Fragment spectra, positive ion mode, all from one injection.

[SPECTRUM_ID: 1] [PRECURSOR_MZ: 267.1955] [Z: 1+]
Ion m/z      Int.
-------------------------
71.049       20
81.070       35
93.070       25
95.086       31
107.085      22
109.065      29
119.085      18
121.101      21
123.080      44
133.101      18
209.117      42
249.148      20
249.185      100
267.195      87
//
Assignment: C16H27O3+; most likely C16H26O3 as [M+H]+. No structure assigned. Eluted at 5.2 min.

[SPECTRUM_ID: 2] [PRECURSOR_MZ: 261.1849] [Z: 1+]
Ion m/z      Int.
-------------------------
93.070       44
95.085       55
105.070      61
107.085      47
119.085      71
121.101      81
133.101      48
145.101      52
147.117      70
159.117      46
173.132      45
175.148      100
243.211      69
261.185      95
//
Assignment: Ion formula C17H25O2+; adduct and structure open. Eluted at 5.2 min.

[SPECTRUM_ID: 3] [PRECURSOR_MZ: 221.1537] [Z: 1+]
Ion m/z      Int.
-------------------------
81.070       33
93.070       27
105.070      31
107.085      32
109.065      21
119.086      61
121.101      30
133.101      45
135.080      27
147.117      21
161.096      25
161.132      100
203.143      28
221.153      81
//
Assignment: Fragment formulas: 161.132 C12H17+, 133.101 C10H13+, 119.086 C9H11+. Ion formula C14H21O2+; adduct and structure open. Eluted at 5.0 min.

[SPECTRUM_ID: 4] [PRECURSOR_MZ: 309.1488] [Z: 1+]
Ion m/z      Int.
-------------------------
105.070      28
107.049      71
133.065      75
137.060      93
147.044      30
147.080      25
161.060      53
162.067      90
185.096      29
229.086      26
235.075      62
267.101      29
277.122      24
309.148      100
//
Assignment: Fragment formulas: 235.075 C16H11O2+, 161.060 C10H9O2+, 147.044 C9H7O2+, 137.060 C8H9O2+, 133.065 C9H9O+, 107.049 C7H7O+. Ion formula C20H21O3+; adduct and structure open. Eluted at 5.1 min.

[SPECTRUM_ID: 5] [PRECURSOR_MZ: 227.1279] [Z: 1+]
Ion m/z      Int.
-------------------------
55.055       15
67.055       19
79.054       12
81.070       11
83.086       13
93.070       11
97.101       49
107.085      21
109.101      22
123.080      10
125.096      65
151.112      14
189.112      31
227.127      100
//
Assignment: Ion formula C12H19O4+; adduct and structure open. Eluted at 5.0 min.

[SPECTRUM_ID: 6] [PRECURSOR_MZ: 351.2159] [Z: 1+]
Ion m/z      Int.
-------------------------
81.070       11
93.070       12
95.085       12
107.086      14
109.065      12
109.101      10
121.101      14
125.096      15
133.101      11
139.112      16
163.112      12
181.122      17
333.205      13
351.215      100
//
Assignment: Ion formula C20H31O5+; adduct and structure open. This ion alone may not settle the call. Eluted at 5.1 min.

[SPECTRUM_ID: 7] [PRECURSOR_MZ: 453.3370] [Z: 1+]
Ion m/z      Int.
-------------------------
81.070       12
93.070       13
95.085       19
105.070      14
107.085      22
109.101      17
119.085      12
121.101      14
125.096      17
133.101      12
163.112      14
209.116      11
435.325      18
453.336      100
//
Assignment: Assigned ions: 435.325 C30H43O2+, 163.112 C11H15O+, 125.096 C8H13O+, 109.101 C8H13+, 107.085 C8H11+, 95.085 C7H11+. Ion formula C30H45O3+; adduct and structure open. Eluted at 5.0 min.

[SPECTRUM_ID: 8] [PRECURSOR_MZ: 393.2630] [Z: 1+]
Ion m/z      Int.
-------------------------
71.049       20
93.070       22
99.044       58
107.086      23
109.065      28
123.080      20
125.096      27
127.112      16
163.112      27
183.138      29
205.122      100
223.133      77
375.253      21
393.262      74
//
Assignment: Ion formula C23H37O5+; adduct and structure open. Eluted at 5.2 min.

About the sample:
Source given for the study: environmental samples
MS platform: Q Exactive
Method: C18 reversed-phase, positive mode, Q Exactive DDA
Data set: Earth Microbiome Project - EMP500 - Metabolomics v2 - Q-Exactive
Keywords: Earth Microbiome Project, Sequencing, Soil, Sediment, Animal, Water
